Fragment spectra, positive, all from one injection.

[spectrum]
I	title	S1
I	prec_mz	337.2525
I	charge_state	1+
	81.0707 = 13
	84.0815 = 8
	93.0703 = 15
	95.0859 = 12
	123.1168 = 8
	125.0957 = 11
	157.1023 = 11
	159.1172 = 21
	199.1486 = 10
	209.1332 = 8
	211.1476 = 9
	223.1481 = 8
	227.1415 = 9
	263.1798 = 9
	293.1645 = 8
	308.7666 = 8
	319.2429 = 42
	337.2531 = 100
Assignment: Fragments: 319.2429 C24H31+, 159.1172 C12H15+, 157.1023 C12H13+, 95.0859 C7H11+, 93.0703 C7H9+, 81.0707 C6H9+. Level 4: C24H33O+. RT = 4.3 min

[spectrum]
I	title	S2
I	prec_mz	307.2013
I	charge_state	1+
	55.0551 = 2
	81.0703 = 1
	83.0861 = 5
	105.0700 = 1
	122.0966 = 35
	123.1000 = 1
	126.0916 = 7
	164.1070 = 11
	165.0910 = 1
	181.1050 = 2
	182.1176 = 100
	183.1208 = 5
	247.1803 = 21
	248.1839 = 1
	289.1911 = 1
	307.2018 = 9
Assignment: Assigned ions: 247.1803 C15H23N2O+, 182.1176 C10H16NO2+, 164.1070 C10H14NO+, 126.0916 C7H12NO+, 122.0966 C8H12N+, 83.0861 C6H11+. Ion formula probably C17H27N2O3+. RT = 4.1 min

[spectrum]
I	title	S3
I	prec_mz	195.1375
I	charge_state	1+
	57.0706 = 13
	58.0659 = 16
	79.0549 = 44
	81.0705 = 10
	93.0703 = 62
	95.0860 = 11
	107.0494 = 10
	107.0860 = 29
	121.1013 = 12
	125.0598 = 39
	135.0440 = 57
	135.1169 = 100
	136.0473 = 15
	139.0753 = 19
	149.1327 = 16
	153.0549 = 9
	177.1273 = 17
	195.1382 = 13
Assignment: Fragment formulas: 135.1169 C10H15+, 93.0703 C7H9+. C12H19O2+; most likely C12H18O2 as [M+H]+. No structure assigned. RT = 3.9 min

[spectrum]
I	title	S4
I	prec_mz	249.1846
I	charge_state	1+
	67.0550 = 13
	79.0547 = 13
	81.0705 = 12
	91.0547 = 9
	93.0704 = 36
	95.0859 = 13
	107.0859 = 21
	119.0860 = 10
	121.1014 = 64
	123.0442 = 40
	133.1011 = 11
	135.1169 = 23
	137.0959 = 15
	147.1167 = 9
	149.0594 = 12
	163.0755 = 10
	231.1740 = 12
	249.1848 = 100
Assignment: The ion is C16H25O2+. RT = 4.4 min

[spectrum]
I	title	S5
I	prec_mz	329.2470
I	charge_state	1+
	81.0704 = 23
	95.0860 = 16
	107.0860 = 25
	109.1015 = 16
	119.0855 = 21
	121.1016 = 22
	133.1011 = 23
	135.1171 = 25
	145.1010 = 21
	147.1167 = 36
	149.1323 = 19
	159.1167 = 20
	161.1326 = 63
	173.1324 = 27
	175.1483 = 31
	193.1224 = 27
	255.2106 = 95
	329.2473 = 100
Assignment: Fragments: 255.2106 C19H27+, 193.1224 C12H17O2+, 175.1483 C13H19+, 173.1324 C13H17+, 161.1326 C12H17+, 147.1167 C11H15+. The ion is C22H33O2+. RT = 4.4 min

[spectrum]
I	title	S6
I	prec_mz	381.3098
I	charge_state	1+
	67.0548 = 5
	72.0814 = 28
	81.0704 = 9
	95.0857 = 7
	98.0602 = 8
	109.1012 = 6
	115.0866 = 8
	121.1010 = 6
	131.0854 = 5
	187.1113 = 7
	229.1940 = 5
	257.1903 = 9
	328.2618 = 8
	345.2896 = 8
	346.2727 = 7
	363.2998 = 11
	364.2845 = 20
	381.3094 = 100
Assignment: No confident match or formula. RT = 4.7 min

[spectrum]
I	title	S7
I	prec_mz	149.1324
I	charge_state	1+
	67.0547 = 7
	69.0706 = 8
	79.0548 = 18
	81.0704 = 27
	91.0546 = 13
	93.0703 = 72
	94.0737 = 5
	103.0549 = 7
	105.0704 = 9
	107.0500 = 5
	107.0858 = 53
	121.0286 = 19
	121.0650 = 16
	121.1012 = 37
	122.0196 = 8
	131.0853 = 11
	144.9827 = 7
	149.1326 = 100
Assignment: Fragment formulas: 121.1012 C9H13+, 107.0858 C8H11+, 93.0703 C7H9+, 91.0546 C7H7+, 81.0704 C6H9+, 79.0548 C6H7+. The ion is C11H17+. RT = 4.5 min

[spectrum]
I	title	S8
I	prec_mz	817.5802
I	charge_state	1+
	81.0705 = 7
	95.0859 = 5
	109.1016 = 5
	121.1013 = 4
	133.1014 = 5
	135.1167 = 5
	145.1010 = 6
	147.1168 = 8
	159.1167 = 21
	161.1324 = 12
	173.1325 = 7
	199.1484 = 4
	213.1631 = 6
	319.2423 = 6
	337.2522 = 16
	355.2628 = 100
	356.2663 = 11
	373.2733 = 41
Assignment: Main product ions: 373.2733 C24H37O3+, 355.2628 C24H35O2+, 159.1167 C12H15+. The ion is C48H81O10+. RT = 4.5 min.
Structure candidates for C24H40O5 [2M+H]+, most likely first: Muricholic acid, CC(CCC(=O)O)C1CCC2C3C(O)C(O)C4CC(O)CCC4(C)C3CCC12C, p=30%; not listed, p=70%

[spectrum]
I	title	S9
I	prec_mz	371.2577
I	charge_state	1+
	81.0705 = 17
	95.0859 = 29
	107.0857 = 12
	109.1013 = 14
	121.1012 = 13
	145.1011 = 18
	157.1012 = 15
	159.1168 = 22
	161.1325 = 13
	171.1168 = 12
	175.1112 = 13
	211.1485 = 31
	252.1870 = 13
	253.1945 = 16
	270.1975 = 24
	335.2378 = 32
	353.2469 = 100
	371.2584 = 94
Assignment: Fragment formulas: 353.2469 C24H33O2+, 335.2378 C24H31O+, 211.1485 C16H19+, 95.0859 C7H11+. The ion is C24H35O3+. RT = 4.1 min

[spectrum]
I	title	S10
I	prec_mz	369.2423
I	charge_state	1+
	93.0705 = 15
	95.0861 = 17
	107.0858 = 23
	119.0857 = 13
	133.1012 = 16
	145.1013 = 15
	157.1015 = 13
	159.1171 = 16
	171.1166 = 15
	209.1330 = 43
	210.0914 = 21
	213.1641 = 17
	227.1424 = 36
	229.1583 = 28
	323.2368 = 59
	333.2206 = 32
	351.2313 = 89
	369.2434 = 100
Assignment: Peaks explained: 351.2313 C24H31O2+, 323.2368 C23H31O+, 209.1330 C16H17+. The ion is C24H33O3+. RT = 4.4 min

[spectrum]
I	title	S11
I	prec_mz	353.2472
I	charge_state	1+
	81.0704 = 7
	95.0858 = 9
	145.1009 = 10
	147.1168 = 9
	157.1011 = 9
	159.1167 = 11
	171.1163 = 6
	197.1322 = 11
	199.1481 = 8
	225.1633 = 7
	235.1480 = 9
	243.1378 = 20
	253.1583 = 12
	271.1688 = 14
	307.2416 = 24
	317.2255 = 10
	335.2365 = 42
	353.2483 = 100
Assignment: Fragment formulas: 335.2365 C24H31O+, 307.2416 C23H31+, 271.1688 C18H23O2+, 253.1583 C18H21O+, 243.1378 C16H19O2+, 197.1322 C15H17+. The ion is C24H33O2+. RT = 4.6 min

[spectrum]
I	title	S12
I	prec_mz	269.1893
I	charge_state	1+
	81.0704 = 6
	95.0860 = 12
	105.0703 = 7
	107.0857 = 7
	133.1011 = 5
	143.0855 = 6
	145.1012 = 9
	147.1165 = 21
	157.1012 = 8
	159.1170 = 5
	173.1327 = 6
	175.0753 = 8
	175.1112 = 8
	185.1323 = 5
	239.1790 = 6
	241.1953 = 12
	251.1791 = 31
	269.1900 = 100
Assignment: Fragment formulas: 251.1791 C19H23+, 147.1165 C11H15+. The ion is C19H25O+. RT = 4.2 min.
Structure candidates, most likely first: 11-Ketoandrosterone, CC12CC(=O)C3C(CCC4CC(O)CCC43C)C1CCC2=O as [M+H-2H2O]+, p=18%; CC12CCC3C(CCC4CC=CCC43C=O)C1CCC2=O as [M+H-H2O]+, p=9%; CC12CCC3C(CC=C4CC(O)CCC43C)C1C=CC2=O as [M+H-H2O]+, p=5%; not listed, p=68%

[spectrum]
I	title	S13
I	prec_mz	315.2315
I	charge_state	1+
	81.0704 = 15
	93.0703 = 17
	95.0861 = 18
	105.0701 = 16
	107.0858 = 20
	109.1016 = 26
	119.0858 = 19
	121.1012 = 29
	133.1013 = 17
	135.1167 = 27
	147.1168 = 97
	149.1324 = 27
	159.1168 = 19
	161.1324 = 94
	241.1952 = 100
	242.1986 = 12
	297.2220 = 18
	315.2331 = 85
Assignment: Main product ions: 241.1952 C18H25+, 147.1168 C11H15+. The ion is C21H31O2+. RT = 4.0 min

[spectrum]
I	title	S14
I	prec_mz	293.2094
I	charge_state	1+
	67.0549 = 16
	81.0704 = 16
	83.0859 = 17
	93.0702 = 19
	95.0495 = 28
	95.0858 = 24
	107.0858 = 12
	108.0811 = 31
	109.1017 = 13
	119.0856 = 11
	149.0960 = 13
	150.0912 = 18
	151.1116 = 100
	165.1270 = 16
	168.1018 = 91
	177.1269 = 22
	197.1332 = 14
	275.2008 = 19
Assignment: Fragment formulas: 177.1269 C12H17O+, 151.1116 C10H15O+, 95.0858 C7H11+, 95.0495 C6H7O+. The ion is C18H29O3+. RT = 4.7 min

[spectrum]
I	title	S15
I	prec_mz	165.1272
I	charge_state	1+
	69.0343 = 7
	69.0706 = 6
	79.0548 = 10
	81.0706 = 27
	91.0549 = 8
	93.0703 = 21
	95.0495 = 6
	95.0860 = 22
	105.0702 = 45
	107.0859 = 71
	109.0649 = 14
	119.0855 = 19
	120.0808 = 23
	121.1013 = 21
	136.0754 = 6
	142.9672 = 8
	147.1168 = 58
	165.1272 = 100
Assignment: Formula only (level 4): ion C11H17O+; adduct uncertain. RT = 4.2 min

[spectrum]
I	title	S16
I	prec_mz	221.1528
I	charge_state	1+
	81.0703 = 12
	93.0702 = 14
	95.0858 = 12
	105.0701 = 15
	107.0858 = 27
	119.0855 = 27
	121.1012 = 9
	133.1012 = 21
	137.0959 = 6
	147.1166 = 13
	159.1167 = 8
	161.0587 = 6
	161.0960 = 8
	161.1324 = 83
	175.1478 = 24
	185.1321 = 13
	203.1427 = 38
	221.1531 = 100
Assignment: C14H21O2+; most likely C14H20O2 as [M+H]+. No structure assigned. RT = 4.7 min

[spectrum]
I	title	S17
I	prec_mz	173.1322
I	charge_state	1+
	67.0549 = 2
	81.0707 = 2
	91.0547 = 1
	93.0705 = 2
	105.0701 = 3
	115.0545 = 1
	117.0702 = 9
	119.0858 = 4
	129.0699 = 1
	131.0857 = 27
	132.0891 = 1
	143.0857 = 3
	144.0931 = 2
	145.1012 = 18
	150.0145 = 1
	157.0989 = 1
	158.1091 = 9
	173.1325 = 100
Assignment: Assigned ions: 145.1012 C11H13+, 131.0857 C10H11+, 117.0702 C9H9+. The ion is C13H17+. RT = 4.5 min

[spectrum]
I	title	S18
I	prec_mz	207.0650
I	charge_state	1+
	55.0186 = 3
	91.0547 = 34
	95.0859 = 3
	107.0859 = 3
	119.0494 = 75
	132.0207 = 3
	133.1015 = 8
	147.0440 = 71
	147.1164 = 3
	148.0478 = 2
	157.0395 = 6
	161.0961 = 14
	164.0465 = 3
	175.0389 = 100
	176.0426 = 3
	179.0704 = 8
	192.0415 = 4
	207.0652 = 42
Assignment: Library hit: Sinapic acid; C11H12O5; [M+H-H2O]+; COc1cc(C=CC(=O)O)cc(OC)c1O. RT = 3.9 min

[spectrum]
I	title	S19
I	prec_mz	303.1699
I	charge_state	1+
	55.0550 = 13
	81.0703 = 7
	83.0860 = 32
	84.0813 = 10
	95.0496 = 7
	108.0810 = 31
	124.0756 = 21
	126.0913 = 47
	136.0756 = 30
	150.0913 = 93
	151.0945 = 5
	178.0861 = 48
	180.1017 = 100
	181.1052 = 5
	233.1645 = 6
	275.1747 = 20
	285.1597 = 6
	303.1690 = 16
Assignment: The ion is C17H23N2O3+. RT = 3.7 min

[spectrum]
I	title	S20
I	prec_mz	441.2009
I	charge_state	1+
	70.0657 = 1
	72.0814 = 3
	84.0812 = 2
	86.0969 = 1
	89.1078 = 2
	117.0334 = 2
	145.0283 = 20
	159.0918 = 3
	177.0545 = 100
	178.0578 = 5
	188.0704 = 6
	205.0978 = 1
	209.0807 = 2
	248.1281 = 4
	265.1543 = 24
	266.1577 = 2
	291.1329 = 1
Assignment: Fragments: 265.1543 C14H21N2O3+, 248.1281 C14H18NO3+, 177.0545 C10H9O3+, 145.0283 C9H5O2+. Formula C24H28N2O6, ion [M+H]+. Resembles Diferuloyl putrescine (C(=CC(=O)NCCCCNC(=O)C=Cc1ccc(O)c(OC)c1)c1ccc(O)c(OC)c1) but not peak for peak; possibly an isomer. RT = 3.8 min

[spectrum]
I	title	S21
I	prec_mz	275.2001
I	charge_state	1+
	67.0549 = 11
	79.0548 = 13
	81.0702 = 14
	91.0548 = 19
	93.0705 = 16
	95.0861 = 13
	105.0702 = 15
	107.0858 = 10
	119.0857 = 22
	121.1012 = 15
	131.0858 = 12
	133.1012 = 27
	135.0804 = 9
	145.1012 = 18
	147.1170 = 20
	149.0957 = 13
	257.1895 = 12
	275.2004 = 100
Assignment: Peaks explained: 147.1170 C11H15+, 133.1012 C10H13+, 119.0857 C9H11+. The ion is C18H27O2+. Possibly formed in the source. RT = 4.3 min

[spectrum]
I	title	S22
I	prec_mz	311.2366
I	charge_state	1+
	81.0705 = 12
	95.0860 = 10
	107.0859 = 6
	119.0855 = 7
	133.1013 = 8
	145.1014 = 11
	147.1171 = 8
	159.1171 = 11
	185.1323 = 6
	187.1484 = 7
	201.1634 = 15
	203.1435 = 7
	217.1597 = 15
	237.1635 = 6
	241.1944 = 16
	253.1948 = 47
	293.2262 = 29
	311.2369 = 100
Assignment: Main product ions: 293.2262 C22H29+, 253.1948 C19H25+, 241.1944 C18H25+, 217.1597 C15H21O+, 201.1634 C15H21+, 81.0705 C6H9+. The ion is C22H31O+. RT = 4.5 min.
Structure candidates for C22H32O2 [M+H-H2O]+, most likely first: CC(C=O)C1CCC2C3=CC=C4CC(O)CCC4(C)C3CCC21C, p=30%; CC#CC1(O)CCC2C3CCC4CC(=O)CCC4(C)C3CCC21C, p=3%; not listed, p=67%

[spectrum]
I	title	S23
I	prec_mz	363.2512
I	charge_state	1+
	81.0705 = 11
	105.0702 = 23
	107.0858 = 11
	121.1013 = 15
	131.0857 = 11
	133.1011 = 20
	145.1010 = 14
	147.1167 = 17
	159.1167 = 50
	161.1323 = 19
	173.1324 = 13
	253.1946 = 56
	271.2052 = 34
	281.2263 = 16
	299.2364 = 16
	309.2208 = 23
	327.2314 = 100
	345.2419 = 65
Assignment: Fragments: 345.2419 C22H33O3+, 327.2314 C22H31O2+, 309.2208 C22H29O+, 159.1167 C12H15+. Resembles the [M+H-H2O]+ spectrum of cholic acid (CC(CCC(=O)O)C1CCC2C3C(O)CC4CC(O)CCC4(C)C3CC(O)C12C, m/z 391.2843); the precursor differs by -C2H4. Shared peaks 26, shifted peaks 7. That gives C22H35O4+. The scaffold is a hypothesis. RT = 4.7 min

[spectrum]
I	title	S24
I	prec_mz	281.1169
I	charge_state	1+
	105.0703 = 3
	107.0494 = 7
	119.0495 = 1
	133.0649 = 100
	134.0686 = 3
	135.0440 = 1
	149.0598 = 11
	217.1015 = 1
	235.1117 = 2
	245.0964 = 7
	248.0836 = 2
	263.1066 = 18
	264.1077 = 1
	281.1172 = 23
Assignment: Assigned ions: 263.1066 C18H15O2+, 149.0598 C9H9O2+, 133.0649 C9H9O+. The ion is C18H17O3+. RT = 4.2 min.
Structure candidates for C18H18O4 [M+H-H2O]+, most likely first: Enterolactone, O=C1OCC(Cc2cccc(O)c2)C1Cc1cccc(O)c1, p=30%; not listed, p=70%

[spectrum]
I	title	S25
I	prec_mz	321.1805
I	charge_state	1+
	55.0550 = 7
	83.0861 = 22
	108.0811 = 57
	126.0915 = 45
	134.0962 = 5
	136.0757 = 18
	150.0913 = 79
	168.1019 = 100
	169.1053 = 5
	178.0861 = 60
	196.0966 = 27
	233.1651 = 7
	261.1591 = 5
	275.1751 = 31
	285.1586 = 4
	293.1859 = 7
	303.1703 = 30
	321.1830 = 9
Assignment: Fragment formulas: 178.0861 C10H12NO2+, 168.1019 C9H14NO2+, 150.0913 C9H12NO+. C17H25N2O4+; most likely C17H24N2O4 as [M+H]+. No structure assigned. RT = 3.7 min

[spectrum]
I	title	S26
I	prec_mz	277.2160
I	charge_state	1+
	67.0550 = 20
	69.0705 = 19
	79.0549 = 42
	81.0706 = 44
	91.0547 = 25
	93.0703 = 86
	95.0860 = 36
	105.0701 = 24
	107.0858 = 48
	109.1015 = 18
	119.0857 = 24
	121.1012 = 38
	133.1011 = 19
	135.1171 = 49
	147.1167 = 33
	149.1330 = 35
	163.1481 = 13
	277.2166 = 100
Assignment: Main product ions: 135.1171 C10H15+, 107.0858 C8H11+, 93.0703 C7H9+. The ion is C18H29O2+. RT = 4.0 min

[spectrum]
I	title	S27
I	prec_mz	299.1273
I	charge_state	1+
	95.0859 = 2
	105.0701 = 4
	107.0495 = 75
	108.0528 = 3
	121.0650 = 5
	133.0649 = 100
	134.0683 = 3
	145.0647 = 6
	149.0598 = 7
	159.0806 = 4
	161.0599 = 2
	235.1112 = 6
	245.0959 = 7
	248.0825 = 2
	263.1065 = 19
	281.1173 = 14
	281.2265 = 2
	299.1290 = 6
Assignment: Main product ions: 281.1173 C18H17O3+, 263.1065 C18H15O2+, 133.0649 C9H9O+, 107.0495 C7H7O+. [M+H]+, C18H18O4, O=C1OCC(Cc2cccc(O)c2)C1Cc1cccc(O)c1, Enterolactone [level 2]. RT = 4.2 min

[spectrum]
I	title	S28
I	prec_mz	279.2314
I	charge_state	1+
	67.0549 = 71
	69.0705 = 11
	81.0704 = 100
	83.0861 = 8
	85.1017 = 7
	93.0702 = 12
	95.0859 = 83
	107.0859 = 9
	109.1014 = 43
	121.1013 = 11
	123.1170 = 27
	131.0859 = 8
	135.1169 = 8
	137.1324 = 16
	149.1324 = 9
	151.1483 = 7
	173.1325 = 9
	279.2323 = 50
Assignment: Fragment formulas: 95.0859 C7H11+, 81.0704 C6H9+. The ion is C18H31O2+. Class: Fatty Acyls. RT = 4.6 min

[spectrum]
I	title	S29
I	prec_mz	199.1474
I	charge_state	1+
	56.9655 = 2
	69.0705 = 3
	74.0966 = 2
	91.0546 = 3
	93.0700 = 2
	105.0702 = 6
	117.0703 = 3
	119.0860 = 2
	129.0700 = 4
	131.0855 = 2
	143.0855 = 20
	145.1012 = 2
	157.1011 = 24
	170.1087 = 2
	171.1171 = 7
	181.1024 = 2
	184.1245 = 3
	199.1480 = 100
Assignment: Fragments: 171.1171 C13H15+, 157.1011 C12H13+, 143.0855 C11H11+. The ion is C15H19+. RT = 4.6 min

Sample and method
Source: Rattus norvegicus
MS platform: Q Exactive
Study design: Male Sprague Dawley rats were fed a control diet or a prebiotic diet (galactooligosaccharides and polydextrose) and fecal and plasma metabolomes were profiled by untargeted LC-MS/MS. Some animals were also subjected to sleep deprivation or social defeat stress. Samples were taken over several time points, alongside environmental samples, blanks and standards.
This injection: extract: methanol-water methanol-water (1:1); treatment: control diet; strain: Sprague Dawley; method: C18 reverse phase, positive mode, Q Exactive; latitude and longitude as deposited: 42.06 N, 87.67 W; time: time point 1; material: feces
Study: ONR Primary - Stool and Plasma
